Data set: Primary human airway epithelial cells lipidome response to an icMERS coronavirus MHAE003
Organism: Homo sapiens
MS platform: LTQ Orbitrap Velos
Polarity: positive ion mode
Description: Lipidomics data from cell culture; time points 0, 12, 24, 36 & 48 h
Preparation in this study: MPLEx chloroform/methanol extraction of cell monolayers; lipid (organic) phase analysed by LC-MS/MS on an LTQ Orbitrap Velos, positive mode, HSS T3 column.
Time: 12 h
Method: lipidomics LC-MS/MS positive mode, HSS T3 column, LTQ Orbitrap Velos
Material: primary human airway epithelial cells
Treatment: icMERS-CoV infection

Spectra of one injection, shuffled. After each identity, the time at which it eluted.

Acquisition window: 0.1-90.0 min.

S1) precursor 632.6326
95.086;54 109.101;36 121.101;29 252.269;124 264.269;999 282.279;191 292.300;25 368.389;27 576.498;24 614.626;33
Head-group and chain ions give ceramide: Cer 18:1;O2/24:0, C42H83NO3, [M+H-H2O]+. Elutes at 64.0 min.

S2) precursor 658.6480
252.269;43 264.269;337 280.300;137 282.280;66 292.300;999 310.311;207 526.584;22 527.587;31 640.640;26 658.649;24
Peaks explained: 310.311 C20H40NO+, 292.300 C20H38N+, 280.300 C19H38N+, 264.269 C18H34N+. Level 3: Cer 44:2;O2 | C44H85NO3 | [M+H-H2O]+. Elutes at 65.8 min.

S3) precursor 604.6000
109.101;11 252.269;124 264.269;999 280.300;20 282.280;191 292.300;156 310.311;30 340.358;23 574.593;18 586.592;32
ceramide; Cer 18:1;O2/22:0; C40H79NO3; [M+H-H2O]+. Elutes at 64.2 min.

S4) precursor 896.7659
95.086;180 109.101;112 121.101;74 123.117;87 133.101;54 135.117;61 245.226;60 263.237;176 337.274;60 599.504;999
Main product ions: 599.504 C39H67O4+, 263.237 C18H31O+, 123.117 C9H15+, 121.101 C9H13+, 109.101 C8H13+, 95.086 C7H11+. [M+NH4]+ of TG 54:6, C57H98O6 (rule-based lipid annotation). Elutes at 69.5 min.

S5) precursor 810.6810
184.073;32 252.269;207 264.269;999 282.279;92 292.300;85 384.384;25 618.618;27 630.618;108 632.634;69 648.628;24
HexCer 18:1;O2/24:1, C48H91NO8, [M+H]+; hexosylceramide by its class-specific fragments. Elutes at 63.4 min.

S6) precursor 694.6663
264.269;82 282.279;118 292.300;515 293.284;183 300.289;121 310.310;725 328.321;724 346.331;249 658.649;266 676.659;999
Fragments: 676.659 C44H86NO3+, 328.321 C20H42NO2+, 310.310 C20H40NO+. C44H88NO4+; most likely C44H87NO4 as [M+H]+. No structure assigned. Elutes at 64.9 min.

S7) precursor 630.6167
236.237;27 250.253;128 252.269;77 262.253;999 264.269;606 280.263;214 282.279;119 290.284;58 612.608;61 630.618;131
Fragments: 282.279 C18H36NO+, 280.263 C18H34NO+, 264.269 C18H34N+, 262.253 C18H32N+, 252.269 C17H34N+, 250.253 C17H32N+. Fragments are those of a ceramide. Mass fits Cer 42:2;O2, C42H81NO3, as [M+H-H2O]+. Elutes at 64.8 min.

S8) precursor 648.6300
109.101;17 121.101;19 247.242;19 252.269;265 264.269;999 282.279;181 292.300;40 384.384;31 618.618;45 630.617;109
Fragments are those of a ceramide. Mass fits Cer 18:1;O2/24:1, C42H81NO3, as [M+H]+. Elutes at 65.1 min.

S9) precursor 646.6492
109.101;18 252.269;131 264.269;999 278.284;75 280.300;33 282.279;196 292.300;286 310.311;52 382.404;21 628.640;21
Peaks explained: 310.311 C20H40NO+, 292.300 C20H38N+, 282.279 C18H36NO+, 278.284 C19H36N+, 264.269 C18H34N+, 252.269 C17H34N+. [M+H-H2O]+ of Cer 18:1;O2/25:0, C43H85NO3 (rule-based lipid annotation). Elutes at 66.8 min.

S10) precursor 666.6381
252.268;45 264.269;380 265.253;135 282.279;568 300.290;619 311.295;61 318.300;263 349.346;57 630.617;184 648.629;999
Fragment formulas: 648.629 C42H82NO3+, 300.290 C18H38NO2+. C42H84NO4+; most likely C42H83NO4 as [M+H]+. No structure assigned. Elutes at 63.3 min.

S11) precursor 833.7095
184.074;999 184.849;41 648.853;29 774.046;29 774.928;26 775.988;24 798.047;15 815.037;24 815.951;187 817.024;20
Ion formula C47H98N2O7P+; adduct and structure open. Elutes at 62.6 min.

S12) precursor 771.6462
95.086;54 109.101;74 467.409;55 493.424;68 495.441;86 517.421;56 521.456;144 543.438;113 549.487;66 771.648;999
Ion formula probably C47H88NaO6+. Elutes at 68.9 min.

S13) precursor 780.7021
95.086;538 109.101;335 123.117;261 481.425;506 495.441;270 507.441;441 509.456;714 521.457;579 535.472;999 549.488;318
triacylglycerol; TG 45:1; C48H90O6; [M+NH4]+. Elutes at 69.3 min.

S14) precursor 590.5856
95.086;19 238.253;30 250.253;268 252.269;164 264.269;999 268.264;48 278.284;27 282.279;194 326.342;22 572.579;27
Lipid: Cer 18:1;O2/21:0 (C39H77NO3, [M+H-H2O]+). Elutes at 63.4 min.

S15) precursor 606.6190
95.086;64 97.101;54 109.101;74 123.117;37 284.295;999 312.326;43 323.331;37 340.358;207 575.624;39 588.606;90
Assigned ions: 340.358 C22H46NO+, 284.295 C18H38NO+. C40H80NO2+; most likely C40H79NO2 as [M+H]+. No structure assigned. Elutes at 66.5 min.
Ranked candidates for C40H79NO2 [M+H]+: N-octadecanoyldocosanamide, CCCCCCCCCCCCCCCCCCCCCC(=O)NC(=O)CCCCCCCCCCCCCCCCC (14%); N-[(E,2S,3R)-3-hydroxyoctadec-4-en-2-yl]docosanamide, CCCCCCCCCCCCCC=CC(O)C(C)NC(=O)CCCCCCCCCCCCCCCCCCCCC (6%); CCCCCCCCCCCCCC=CCC(CO)NC(=O)CCCCCCCCCCCCCCCCCCCCC (in silico) (3%); something else (77%)

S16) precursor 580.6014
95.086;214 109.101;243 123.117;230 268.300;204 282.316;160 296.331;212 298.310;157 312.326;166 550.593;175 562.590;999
C38H78NO2+; most likely C38H77NO2 as [M+H]+. No structure assigned. Elutes at 64.8 min.

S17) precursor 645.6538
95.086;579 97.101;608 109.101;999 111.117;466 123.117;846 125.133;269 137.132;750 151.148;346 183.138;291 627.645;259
Ion formula probably C44H85O2+. Elutes at 67.6 min.

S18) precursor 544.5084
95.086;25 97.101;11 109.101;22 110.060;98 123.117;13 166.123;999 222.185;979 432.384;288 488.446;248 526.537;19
C36H66NO2+; most likely C36H65NO2 as [M+H]+. No structure assigned. Likely class: Benzene and substituted derivatives. Elutes at 63.0 min.
Ranked candidates for C36H65NO2 [M+H]+: CCCCCCCCCCCCCCCCCCCCCC(=O)Nc1cc(C(C)(C)C)cc(C(C)(C)C)c1O (in silico) (15%); CCCCCCCCCCCCCCCCCCCCCC(=O)Nc1cc(C(C)(C)C)c(O)c(C(C)(C)C)c1 (in silico) (6%); something else (79%)

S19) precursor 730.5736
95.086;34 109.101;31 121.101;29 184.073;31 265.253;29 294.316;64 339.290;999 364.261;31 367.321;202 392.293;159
Fragments: 367.321 C23H43O3+, 339.290 C21H39O3+, 294.316 C20H40N+. Ion formula C41H81NO7P+; adduct and structure open. Elutes at 62.0 min.

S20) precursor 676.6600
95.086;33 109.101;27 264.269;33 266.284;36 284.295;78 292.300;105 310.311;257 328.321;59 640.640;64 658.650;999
Fragment formulas: 658.650 C44H84NO2+, 310.311 C20H40NO+, 292.300 C20H38N+. C44H86NO3+; most likely C44H85NO3 as [M+H]+. No structure assigned. Likely class: Sphingolipids. Elutes at 65.3 min.

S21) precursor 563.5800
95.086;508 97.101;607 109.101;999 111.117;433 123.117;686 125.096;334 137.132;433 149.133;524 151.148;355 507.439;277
C38H75O2+; most likely C38H74O2 as [M+H]+. No structure assigned. Elutes at 63.8 min.

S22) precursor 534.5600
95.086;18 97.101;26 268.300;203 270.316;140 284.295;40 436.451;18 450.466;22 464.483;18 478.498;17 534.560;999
C36H72NO+; most likely C36H71NO as [M+H]+. No structure assigned. Elutes at 64.3 min.
Ranked candidates for C36H71NO [M+H]+: N-[(Z)-octadec-9-enyl]octadecanamide, CCCCCCCCC=CCCCCCCCCNC(=O)CCCCCCCCCCCCCCCCC (44%); something else (56%)

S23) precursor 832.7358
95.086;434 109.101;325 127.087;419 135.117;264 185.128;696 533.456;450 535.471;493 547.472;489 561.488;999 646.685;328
Main product ions: 561.488 C36H65O4+, 535.471 C34H63O4+. Ion formula C52H98NO6+; adduct and structure open. Elutes at 69.6 min.

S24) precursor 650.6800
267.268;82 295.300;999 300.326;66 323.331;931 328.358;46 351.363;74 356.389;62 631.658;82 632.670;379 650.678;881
Ion formula probably C43H88NO2+. Elutes at 69.4 min.

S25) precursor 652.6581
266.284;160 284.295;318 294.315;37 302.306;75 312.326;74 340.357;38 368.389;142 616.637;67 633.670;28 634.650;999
C42H86NO3+; most likely C42H85NO3 as [M+H]+. No structure assigned. Likely class: Sphingolipids. Elutes at 66.4 min.

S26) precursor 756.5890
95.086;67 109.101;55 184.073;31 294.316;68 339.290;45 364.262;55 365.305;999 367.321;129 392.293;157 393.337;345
Main product ions: 393.337 C25H45O3+, 367.321 C23H43O3+, 365.305 C23H41O3+, 294.316 C20H40N+, 109.101 C8H13+, 95.086 C7H11+. Ion formula C43H83NO7P+; adduct and structure open. Elutes at 62.2 min.

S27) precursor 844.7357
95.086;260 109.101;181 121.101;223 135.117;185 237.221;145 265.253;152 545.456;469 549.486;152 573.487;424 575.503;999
Fragment formulas: 575.503 C37H67O4+, 573.487 C37H65O4+, 545.456 C35H61O4+, 95.086 C7H11+. triacylglycerol; TG 50:4; C53H94O6; [M+NH4]+. Elutes at 69.7 min.

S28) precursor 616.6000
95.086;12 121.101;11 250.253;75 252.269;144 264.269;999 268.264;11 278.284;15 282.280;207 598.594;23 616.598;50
Fragments: 282.280 C18H36NO+, 264.269 C18H34N+, 252.269 C17H34N+. Fragments are those of a ceramide. Mass fits Cer 18:1;O2/23:1, C41H79NO3, as [M+H-H2O]+. Elutes at 63.3 min.

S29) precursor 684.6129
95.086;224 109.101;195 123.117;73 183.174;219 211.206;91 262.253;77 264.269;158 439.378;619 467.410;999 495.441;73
[M+NH4]+ of TG 38:0, C41H78O6 (rule-based lipid annotation). Elutes at 66.3 min.

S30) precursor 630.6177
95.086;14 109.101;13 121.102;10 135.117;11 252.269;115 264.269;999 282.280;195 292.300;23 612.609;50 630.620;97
Cer 18:1;O2/24:1, C42H81NO3, [M+H-H2O]+; ceramide by its class-specific fragments. Elutes at 61.9 min.

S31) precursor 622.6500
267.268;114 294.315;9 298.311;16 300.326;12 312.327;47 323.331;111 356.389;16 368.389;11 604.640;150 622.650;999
Peaks explained: 604.640 C41H82NO+, 323.331 C22H43O+, 267.268 C18H35O+. C41H84NO2+; most likely C41H83NO2 as [M+H]+. No structure assigned. Elutes at 66.7 min.

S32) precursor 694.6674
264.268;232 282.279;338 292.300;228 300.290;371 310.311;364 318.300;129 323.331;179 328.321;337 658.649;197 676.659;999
C44H88NO4+; most likely C44H87NO4 as [M+H]+. No structure assigned. Likely class: Sphingolipids. Elutes at 63.0 min.

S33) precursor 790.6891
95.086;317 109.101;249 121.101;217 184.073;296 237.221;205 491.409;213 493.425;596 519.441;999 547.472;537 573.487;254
Peaks explained: 547.472 C35H63O4+, 519.441 C33H59O4+, 493.425 C31H57O4+, 95.086 C7H11+. [M+NH4]+ of TG 46:3, C49H88O6 (rule-based lipid annotation). Elutes at 68.1 min.

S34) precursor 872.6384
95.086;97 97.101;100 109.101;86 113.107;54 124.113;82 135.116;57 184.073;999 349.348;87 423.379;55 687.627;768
Fragment formulas: 687.627 C45H83O4+, 349.348 C24H45O+, 97.101 C7H13+, 95.086 C7H11+. PS 42:2, C48H90NO10P, [M+H]+; phosphatidylserine by its class-specific fragments. Only the total of carbons and double bonds is known. Elutes at 62.5 min.

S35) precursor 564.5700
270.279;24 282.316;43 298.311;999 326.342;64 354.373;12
Main product ions: 326.342 C21H44NO+, 298.311 C19H40NO+, 282.316 C19H40N+. Ion formula C37H74NO2+; adduct and structure open. Elutes at 68.8 min.

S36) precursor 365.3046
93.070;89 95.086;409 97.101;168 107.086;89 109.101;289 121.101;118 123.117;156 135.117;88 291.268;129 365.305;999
Peaks explained: 109.101 C8H13+, 97.101 C7H13+, 95.086 C7H11+. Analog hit: FA 20:2 | [M+H]+ | delta +56.0262 | +C3H4O. 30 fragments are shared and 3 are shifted. Formula C23H40O3, [M+H]+. The scaffold is a hypothesis. Elutes at 64.5 min.
